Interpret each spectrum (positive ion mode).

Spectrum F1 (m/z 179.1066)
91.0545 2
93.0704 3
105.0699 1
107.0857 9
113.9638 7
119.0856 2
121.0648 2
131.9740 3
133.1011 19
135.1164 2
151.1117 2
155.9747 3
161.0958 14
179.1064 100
Composition C11H15O2+; not identified further. Retention time: 7.4 min.
Assigned peaks: 91.0545: C7H7+ loss of C4H8O2; 93.0704: C7H9+ loss of C4H6O2; 105.0699: C8H9+ loss of C3H6O2; 107.0857: C8H11+ loss of C3H4O2; 119.0856: C9H11+ loss of C2H4O2; 121.0648: C8H9O+ loss of C3H6O; 133.1011: C10H13+ loss of CH2O2; 135.1164: C10H15+ loss of CO2; 151.1117: C10H15O+ loss of CO; 161.0958: C11H13O+ loss of H2O; 179.1064: precursor

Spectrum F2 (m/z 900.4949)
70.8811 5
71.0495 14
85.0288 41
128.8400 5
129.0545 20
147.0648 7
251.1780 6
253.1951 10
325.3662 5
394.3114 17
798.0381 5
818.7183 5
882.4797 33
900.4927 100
Composition C45H74NO17+; not identified further. Class: Steroids and steroid derivatives. Retention time: 7.2 min.
Ranked candidates for C45H70O17 [M+NH4]+: 10% C=C1C2C(CC3C4CC=C5CC(OC6OC(CO)C(OC7OC(CO)C(O)C(O)C7O)C(O)C6OC6OC(C)C(O)C(O)C6O)CCC5(C)C4CCC32C)OC12CCC(C)CO2; 7% C=C1CCC2(OC1)OC1CC3C4CC=C5CC(OC6OC(CO)C(OC7OC(CO)C(O)C(O)C7O)C(O)C6OC6OC(C)C(O)C(O)C6O)CCC5(C)C4CCC3(C)C1C2C; 4% C=CC1C2C(CC3C4CC=C5CC(OC6OC(CO)C(OC7OC(O)C(O)C(O)C7O)C(O)C6OC6OC(C)C(O)C(O)C6O)CCC5(C)C4CCC32C)OC12CCC(C)CO2; 4% CC1CCC2(OC1)OC1CC3C4CC=C5CC(OC6OC(CO)C(OC7OC(C)C(O)C(O)C7O)C(O)C6OC6OC(C)C(O)C(O)C6O)CCC5(C)C4CC(=O)C3(C)C1C2C; 4% C=CC1C2C(CC3C4CC=C5CC(OC6OC(CO)C(OC7OC(C)C(O)C(O)C7O)C(O)C6OC6OC(O)C(O)C(O)C6O)CCC5(C)C4CCC32C)OC12CCC(C)CO2; 71% none of these
Assigned peaks: 71.0495: C4H7O+; 85.0288: C4H5O2+; 129.0545: C6H9O3+; 147.0648: C6H11O4+; 253.1951: C19H25+; 394.3114: C27H40NO+; 900.4927: precursor

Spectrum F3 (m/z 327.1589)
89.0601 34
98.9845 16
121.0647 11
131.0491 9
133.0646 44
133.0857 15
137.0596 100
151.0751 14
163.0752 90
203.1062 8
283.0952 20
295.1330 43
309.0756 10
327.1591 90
Composition C20H23O4+; not identified further. Retention time: 7.1 min.
Assigned peaks: 121.0647: C8H9O+; 131.0491: C9H7O+; 133.0646: C9H9O+; 137.0596: C8H9O2+; 151.0751: C9H11O2+; 163.0752: C10H11O2+; 203.1062: C13H15O2+; 295.1330: C19H19O3+ loss of CH4O; 327.1591: precursor

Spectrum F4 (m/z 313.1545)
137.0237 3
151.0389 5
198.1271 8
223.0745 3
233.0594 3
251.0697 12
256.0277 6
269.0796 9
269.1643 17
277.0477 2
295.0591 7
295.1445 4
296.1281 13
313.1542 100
Composition C18H21N2O3+; not identified further. Retention time: 7.4 min.
Assigned peaks: 137.0237: C7H5O3+; 151.0389: C8H7O3+; 198.1271: C14H16N+; 223.0745: C15H11O2+ loss of C3H10N2O; 269.1643: C17H21N2O+ loss of CO2; 295.1445: C18H19N2O2+ loss of H2O; 296.1281: C18H18NO3+ loss of NH3; 313.1542: precursor

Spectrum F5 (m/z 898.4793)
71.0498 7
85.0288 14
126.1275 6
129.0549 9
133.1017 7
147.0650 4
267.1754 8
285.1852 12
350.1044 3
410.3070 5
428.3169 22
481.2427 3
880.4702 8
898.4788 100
Ion C45H72NO17+, likely [M+H]+ of C45H71NO17; structure open. Class: Steroids and steroid derivatives. Retention time: 7.6 min.
Ranked candidates for C45H71NO17 [M+H]+: 15% CC1CCC2(NC1)OC1CC3C4C(=O)C=C5CC(OC6OC(CO)C(O)C(OC7OC(CO)C(O)C(O)C7O)C6OC6OC(C)C(O)C(O)C6O)CCC5(C)C4CCC3(C)C1C2C (in silico); 85% none of these
Assigned peaks: 71.0498: C4H7O+; 85.0288: C4H5O2+; 126.1275: C8H16N+; 129.0549: C6H9O3+; 133.1017: C10H13+; 147.0650: C6H11O4+; 285.1852: C19H25O2+; 428.3169: C27H42NO3+; 481.2427: C25H37O9+; 880.4702: C45H70NO16+ loss of H2O; 898.4788: precursor

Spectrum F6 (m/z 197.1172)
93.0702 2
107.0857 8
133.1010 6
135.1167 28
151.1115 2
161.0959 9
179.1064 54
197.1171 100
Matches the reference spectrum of Loliolide. Formula C11H16O3, ion [M+H]+, structure CC1(C)CC(O)CC2(C)OC(=O)C=C12. Belongs to Organoheterocyclic compounds > Benzofurans. Retention time: 7.3 min.
Assigned peaks: 93.0702: C7H9+; 107.0857: C8H11+ loss of C3H6O3; 133.1010: C10H13+ loss of CH2O2 + H2O; 135.1167: C10H15+ loss of CH2O3; 151.1115: C10H15O+ loss of CH2O2; 161.0959: C11H13O+ loss of 2 H2O; 179.1064: C11H15O2+ loss of H2O; 197.1171: precursor

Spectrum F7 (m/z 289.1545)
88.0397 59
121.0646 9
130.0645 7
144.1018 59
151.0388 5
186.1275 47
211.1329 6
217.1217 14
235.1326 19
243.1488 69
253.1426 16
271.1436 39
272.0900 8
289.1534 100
Ion C16H21N2O3+, likely [M+H]+ of C16H20N2O3; structure open. Retention time: 7.6 min.
Ranked candidates for C16H20N2O3 [M+H]+: 17% CC(C)CC(NCC(=O)c1c[nH]c2ccccc12)C(=O)O (in silico); 83% none of these
Assigned peaks: 88.0397: C3H6NO2+; 121.0646: C8H9O+; 130.0645: C9H8N+; 144.1018: C7H14NO2+; 151.0388: C8H7O3+; 186.1275: C13H16N+; 211.1329: C12H19O3+ loss of C4H2N2; 217.1217: C14H17O2+ loss of C2H4N2O; 235.1326: C14H19O3+ loss of C2H2N2; 243.1488: C15H19N2O+ loss of CH2O2; 271.1436: C16H19N2O2+ loss of H2O; 289.1534: precursor

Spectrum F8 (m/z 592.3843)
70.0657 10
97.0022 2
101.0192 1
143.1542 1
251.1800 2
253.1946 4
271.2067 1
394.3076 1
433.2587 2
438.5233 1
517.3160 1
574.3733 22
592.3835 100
Ion C33H54NO8+, likely [M+H]+ of C33H53NO8; structure open. Class: Steroids and steroid derivatives. Retention time: 7.4 min.
Ranked candidates for C33H53NO8 [M+H]+: 11% CC1CNC2(OC3CC4C5CC=C6CC(OC7OC(CO)C(O)C(O)C7O)CCC6(C)C5CCC4(C)C3C2C)C(O)C1 (in silico); 89% none of these
Assigned peaks: 70.0657: C4H8N+; 251.1800: C19H23+; 253.1946: C19H25+; 433.2587: C25H37O6+; 517.3160: C30H45O7+ loss of C3H9NO; 574.3733: C33H52NO7+ loss of H2O; 592.3835: precursor

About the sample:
Organism or sample type: Solanum
Acquired on: Q Exactive Plus
Preparation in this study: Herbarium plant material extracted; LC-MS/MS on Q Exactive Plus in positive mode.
Run details: method: positive mode, Q Exactive Plus; material: herbarium plant specimen
Title: RFA Herbarium Solanum samples 2018
